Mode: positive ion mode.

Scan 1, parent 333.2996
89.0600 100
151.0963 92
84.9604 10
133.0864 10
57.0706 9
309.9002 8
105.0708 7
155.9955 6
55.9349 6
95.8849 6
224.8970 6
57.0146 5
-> Ion C19H41O4+, likely [M+H]+ of C19H40O4; structure open. tR 6.9 min.
Annotated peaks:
- m/z 151.0963 C6H15O4+
- m/z 105.0708 C8H9+
- m/z 57.0706 C4H9+
Candidates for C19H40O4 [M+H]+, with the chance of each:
- 0.55 2-[2-(2-tridecoxyethoxy)ethoxy]ethanol, CCCCCCCCCCCCCOCCOCCOCCO
- 0.45 other

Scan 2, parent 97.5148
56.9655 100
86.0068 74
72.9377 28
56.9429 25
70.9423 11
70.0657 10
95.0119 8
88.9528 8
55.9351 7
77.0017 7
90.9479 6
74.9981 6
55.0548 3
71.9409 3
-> Not annotated. tR 6.6 min.

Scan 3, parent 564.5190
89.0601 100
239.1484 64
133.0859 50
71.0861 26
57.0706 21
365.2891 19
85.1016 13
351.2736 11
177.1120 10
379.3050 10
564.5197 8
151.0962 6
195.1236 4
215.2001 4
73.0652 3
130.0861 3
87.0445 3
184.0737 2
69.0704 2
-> Ion C32H70NO6+, likely [M+NH4]+ of C32H66O6; structure open. tR 3.9 min.
Annotated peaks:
- m/z 564.5197 C32H70NO6+ precursor
- m/z 379.3050 C20H43O6+
- m/z 365.2891 C19H41O6+
- m/z 351.2736 C18H39O6+
- m/z 239.1484 C10H23O6+
- m/z 195.1236 C8H19O5+
- m/z 151.0962 C6H15O4+
- m/z 85.1016 C6H13+
- m/z 71.0861 C5H11+
- m/z 57.0706 C4H9+
Candidates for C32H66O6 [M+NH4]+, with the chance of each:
- 0.49 2-[2-[2-[2-(2-docosoxyethoxy)ethoxy]ethoxy]ethoxy]ethanol, CCCCCCCCCCCCCCCCCCCCCCOCCOCCOCCOCCOCCO
- 0.04 CCCCCCCCCCCCOCCOCCOCCOCCOCCOCCCCCCCCCC
- 0.47 other

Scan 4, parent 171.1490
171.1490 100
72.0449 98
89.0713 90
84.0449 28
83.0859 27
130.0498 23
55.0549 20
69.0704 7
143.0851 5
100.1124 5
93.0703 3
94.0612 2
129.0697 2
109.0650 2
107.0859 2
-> Ion C9H19N2O+, likely [M+H]+ of C9H18N2O; structure open. tR 5.7 min.
Annotated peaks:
- m/z 171.1490 C9H19N2O+ precursor
- m/z 100.1124 C6H14N+ (C3H5NO lost)
- m/z 89.0713 C3H9N2O+ (C6H10 lost)
- m/z 84.0449 C4H6NO+ (C5H13N lost)
- m/z 83.0859 C6H11+ (C3H8N2O lost)
- m/z 72.0449 C3H6NO+ (C6H13N lost)
- m/z 69.0704 C5H9+
- m/z 55.0549 C4H7+
Candidates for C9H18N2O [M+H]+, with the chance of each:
- 0.10 3-Cyclohexyl-1,1-dimethylurea, CN(C)C(=O)NC1CCCCC1
- 0.90 other

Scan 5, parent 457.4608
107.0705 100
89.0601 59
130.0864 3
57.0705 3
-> Tentative composition C29H61O3+. tR 4.9 min.
Annotated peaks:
- m/z 107.0705 C4H11O3+
Candidates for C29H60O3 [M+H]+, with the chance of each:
- 0.15 CCCCCCCCCCCCCCCCCCCCCCCCCOCCOCCO (in silico)
- 0.85 other

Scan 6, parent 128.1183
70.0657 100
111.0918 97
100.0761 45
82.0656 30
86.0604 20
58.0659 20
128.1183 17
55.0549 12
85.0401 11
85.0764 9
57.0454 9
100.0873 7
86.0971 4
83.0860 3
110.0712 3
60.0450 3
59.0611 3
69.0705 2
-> The ion is C6H14N3+. tR 5.3 min.
Annotated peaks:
- m/z 128.1183 C6H14N3+ precursor
- m/z 111.0918 C6H11N2+ (NH3 lost)
- m/z 100.0873 C4H10N3+ (C2H4 lost)
- m/z 85.0764 C4H9N2+ (C2H5N lost)
- m/z 82.0656 C5H8N+ (CH6N2 lost)
- m/z 70.0657 C4H8N+ (C2H6N2 lost)
- m/z 58.0659 C3H8N+ (C3H6N2 lost)
- m/z 57.0454 C2H5N2+ (C4H9N lost)
- m/z 55.0549 C4H7+ (C2H7N3 lost)
Candidates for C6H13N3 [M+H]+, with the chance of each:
- 0.10 3-(3-aminopropylamino)propanenitrile, N#CCCNCCCN
- 0.06 (2-methyl-1,4,5,6-tetrahydropyrimidin-6-yl)methanamine, CC1=NCCC(CN)N1
- 0.84 other

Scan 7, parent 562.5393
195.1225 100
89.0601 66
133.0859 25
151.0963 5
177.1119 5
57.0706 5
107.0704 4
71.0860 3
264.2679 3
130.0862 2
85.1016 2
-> Unknown. tR 4.5 min.

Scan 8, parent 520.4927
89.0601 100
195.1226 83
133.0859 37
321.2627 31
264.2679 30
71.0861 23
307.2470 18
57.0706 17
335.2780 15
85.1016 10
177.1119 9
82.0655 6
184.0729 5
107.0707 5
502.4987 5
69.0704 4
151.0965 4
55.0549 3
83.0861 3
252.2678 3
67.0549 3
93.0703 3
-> The ion is C30H66NO5+. tR 3.9 min.
Annotated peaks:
- m/z 321.2627 C17H37O5+
- m/z 264.2679 C18H34N+
- m/z 195.1226 C8H19O5+
- m/z 107.0707 C4H11O3+
- m/z 85.1016 C6H13+
- m/z 71.0861 C5H11+
- m/z 69.0704 C5H9+
- m/z 57.0706 C4H9+

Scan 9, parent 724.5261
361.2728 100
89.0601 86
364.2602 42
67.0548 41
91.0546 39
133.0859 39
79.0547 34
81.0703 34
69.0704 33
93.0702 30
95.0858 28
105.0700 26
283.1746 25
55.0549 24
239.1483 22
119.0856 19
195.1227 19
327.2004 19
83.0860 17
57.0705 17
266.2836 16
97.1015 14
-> The ion is C41H75NO7P+. tR 3.8 min.
Annotated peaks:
- m/z 364.2602 C18H39NO4P+
- m/z 361.2728 C23H37O3+
- m/z 266.2836 C18H36N+
- m/z 119.0856 C9H11+
- m/z 105.0700 C8H9+
- m/z 97.1015 C7H13+
- m/z 95.0858 C7H11+
- m/z 93.0702 C7H9+
- m/z 91.0546 C7H7+
- m/z 83.0860 C6H11+
- m/z 81.0703 C6H9+
- m/z 79.0547 C6H7+
- m/z 69.0704 C5H9+
- m/z 67.0548 C5H7+
- m/z 57.0705 C4H9+
- m/z 55.0549 C4H7+

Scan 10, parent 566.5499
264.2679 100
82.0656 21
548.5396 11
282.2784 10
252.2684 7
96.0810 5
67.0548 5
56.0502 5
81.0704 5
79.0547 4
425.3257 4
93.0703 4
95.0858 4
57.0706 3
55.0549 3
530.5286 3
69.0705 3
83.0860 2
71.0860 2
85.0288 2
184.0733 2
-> Lipid: Cer 18:1;O2/18:0 (C36H71NO3, [M+H]+). tR 4.3 min.
Annotated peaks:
- m/z 548.5396 C36H70NO2+ (H2O lost)
- m/z 282.2784 C18H36NO+
- m/z 264.2679 C18H34N+
- m/z 252.2684 C17H34N+
- m/z 96.0810 C6H10N+
- m/z 82.0656 C5H8N+
- m/z 81.0704 C6H9+
- m/z 79.0547 C6H7+
- m/z 67.0548 C5H7+
- m/z 56.0502 C3H6N+

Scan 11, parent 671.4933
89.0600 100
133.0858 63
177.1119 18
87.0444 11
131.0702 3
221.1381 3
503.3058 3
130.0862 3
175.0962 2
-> The ion is C34H71O12+. tR 3.5 min.
Annotated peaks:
- m/z 89.0600 C4H9O2+
- m/z 87.0444 C4H7O2+

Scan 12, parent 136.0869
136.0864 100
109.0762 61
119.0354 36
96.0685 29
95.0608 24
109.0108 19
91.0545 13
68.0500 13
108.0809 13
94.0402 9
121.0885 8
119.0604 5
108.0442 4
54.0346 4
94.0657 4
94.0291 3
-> The ion is C7H10N3+. tR 5.4 min.
Annotated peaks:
- m/z 136.0864 C7H10N3+ precursor
- m/z 119.0604 C7H7N2+ (NH3 lost)
- m/z 109.0762 C6H9N2+ (HCN lost)
- m/z 95.0608 C5H7N2+ (C2H3N lost)
- m/z 94.0657 C6H8N+ (CH2N2 lost)
- m/z 94.0402 C4H4N3+ (C3H6 lost)
- m/z 68.0500 C4H6N+ (C3H4N2 lost)
- m/z 54.0346 C3H4N+ (C4H6N2 lost)

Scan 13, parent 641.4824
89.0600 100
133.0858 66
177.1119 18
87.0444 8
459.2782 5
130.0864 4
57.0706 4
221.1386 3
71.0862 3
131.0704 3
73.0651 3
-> Ion C33H69O11+, likely [M+H]+ of C33H68O11; structure open. tR 3.7 min.
Annotated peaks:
- m/z 89.0600 C4H9O2+
- m/z 87.0444 C4H7O2+
Candidates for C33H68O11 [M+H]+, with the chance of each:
- 0.30 C13-Alcohol-10-ethoxylate, CCCCCCCCCCCCCOCCOCCOCCOCCOCCOCCOCCOCCOCCOCCO
- 0.07 CC(C)CCCCCCCCCCOCCOCCOCCOCCOCCOCCOCCOCCOCCOCCO
- 0.63 other

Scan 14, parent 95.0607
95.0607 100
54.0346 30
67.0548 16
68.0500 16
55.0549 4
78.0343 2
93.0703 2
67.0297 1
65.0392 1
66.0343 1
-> The ion is C5H7N2+. tR 5.0 min.
Annotated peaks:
- m/z 95.0607 C5H7N2+ precursor
- m/z 78.0343 C5H4N+ (NH3 lost)
- m/z 68.0500 C4H6N+ (HCN lost)
- m/z 55.0549 C4H7+ (CN2 lost)
- m/z 54.0346 C3H4N+ (C2H3N lost)

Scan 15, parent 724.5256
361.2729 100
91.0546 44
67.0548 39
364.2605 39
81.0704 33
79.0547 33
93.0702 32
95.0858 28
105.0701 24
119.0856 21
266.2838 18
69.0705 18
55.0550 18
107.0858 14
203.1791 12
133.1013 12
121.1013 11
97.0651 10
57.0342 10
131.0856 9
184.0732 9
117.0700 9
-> The ion is C41H75NO7P+. tR 5.5 min.
Annotated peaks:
- m/z 364.2605 C18H39NO4P+
- m/z 361.2729 C23H37O3+
- m/z 266.2838 C18H36N+
- m/z 203.1791 C15H23+
- m/z 184.0732 C5H15NO4P+
- m/z 131.0856 C10H11+
- m/z 121.1013 C9H13+
- m/z 119.0856 C9H11+
- m/z 117.0700 C9H9+
- m/z 107.0858 C8H11+
- m/z 105.0701 C8H9+
- m/z 97.0651 C6H9O+
- m/z 95.0858 C7H11+
- m/z 93.0702 C7H9+
- m/z 91.0546 C7H7+
- m/z 81.0704 C6H9+
- m/z 79.0547 C6H7+
- m/z 69.0705 C5H9+
- m/z 67.0548 C5H7+
- m/z 57.0342 C3H5O+
- m/z 55.0550 C4H7+

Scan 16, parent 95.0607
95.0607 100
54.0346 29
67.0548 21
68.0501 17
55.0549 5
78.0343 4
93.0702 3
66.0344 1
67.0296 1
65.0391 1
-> The ion is C5H7N2+. tR 5.4 min.
Annotated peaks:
- m/z 95.0607 C5H7N2+ precursor
- m/z 78.0343 C5H4N+ (NH3 lost)
- m/z 68.0501 C4H6N+ (HCN lost)
- m/z 66.0344 C4H4N+ (CH3N lost)
- m/z 55.0549 C4H7+ (CN2 lost)
- m/z 54.0346 C3H4N+ (C2H3N lost)

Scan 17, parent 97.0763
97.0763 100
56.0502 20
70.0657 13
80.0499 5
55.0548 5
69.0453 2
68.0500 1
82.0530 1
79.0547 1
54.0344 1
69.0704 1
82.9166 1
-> The ion is C5H9N2+. tR 4.3 min.
Annotated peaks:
- m/z 97.0763 C5H9N2+ precursor
- m/z 80.0499 C5H6N+ (NH3 lost)
- m/z 70.0657 C4H8N+ (HCN lost)
- m/z 69.0453 C3H5N2+ (C2H4 lost)
- m/z 68.0500 C4H6N+ (CH3N lost)
- m/z 56.0502 C3H6N+ (C2H3N lost)
- m/z 55.0548 C4H7+ (CH2N2 lost)
- m/z 54.0344 C3H4N+ (C2H5N lost)

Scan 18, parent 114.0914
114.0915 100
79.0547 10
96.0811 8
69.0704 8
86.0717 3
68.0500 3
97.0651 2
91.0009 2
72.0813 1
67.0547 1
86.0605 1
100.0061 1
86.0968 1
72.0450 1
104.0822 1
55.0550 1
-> The ion is C6H12NO+. tR 4.1 min.
Annotated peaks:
- m/z 114.0915 C6H12NO+ precursor
- m/z 97.0651 C6H9O+ (NH3 lost)
- m/z 96.0811 C6H10N+ (H2O lost)
- m/z 86.0968 C5H12N+ (CO lost)
- m/z 86.0605 C4H8NO+ (C2H4 lost)
- m/z 79.0547 C6H7+ (H2O + NH3 lost)
- m/z 72.0813 C4H10N+ (C2H2O lost)
- m/z 72.0450 C3H6NO+ (C3H6 lost)
- m/z 69.0704 C5H9+ (CH3NO lost)
- m/z 68.0500 C4H6N+ (C2H6O lost)
- m/z 67.0547 C5H7+ (CH5NO lost)
- m/z 55.0550 C4H7+ (C2H5NO lost)

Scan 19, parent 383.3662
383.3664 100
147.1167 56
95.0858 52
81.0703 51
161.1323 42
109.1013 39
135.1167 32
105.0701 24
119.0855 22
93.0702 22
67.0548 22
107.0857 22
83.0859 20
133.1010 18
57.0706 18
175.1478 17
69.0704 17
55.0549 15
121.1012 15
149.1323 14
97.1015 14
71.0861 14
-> The ion is C28H47+. tR 3.9 min.
Annotated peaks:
- m/z 383.3664 C28H47+ precursor
- m/z 175.1478 C13H19+
- m/z 161.1323 C12H17+
- m/z 149.1323 C11H17+
- m/z 147.1167 C11H15+
- m/z 135.1167 C10H15+
- m/z 121.1012 C9H13+
- m/z 119.0855 C9H11+
- m/z 109.1013 C8H13+
- m/z 107.0857 C8H11+
- m/z 105.0701 C8H9+
- m/z 97.1015 C7H13+
- m/z 95.0858 C7H11+
- m/z 93.0702 C7H9+
- m/z 83.0859 C6H11+
- m/z 81.0703 C6H9+
- m/z 71.0861 C5H11+
- m/z 69.0704 C5H9+
- m/z 67.0548 C5H7+
- m/z 57.0706 C4H9+
- m/z 55.0549 C4H7+
Candidates, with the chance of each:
- 0.26 Campesterol, CC(C)C(C)CCC(C)C1CCC2C3CC=C4CC(O)CCC4(C)C3CCC12C as [M+H-H2O]+
- 0.04 6alpha-hydroxycampestanol, CC(C)C(C)CCC(C)C1CCC2C3CC(O)C4CC(O)CCC4(C)C3CCC12C as [M+H-2H2O]+
- 0.70 other

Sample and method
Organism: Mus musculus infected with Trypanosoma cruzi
Acquired on: q-exactive plus
Material: left ventricle, outer wall
Treatment: Trypanosoma cruzi infection
Health: chronic Chagas disease
Project: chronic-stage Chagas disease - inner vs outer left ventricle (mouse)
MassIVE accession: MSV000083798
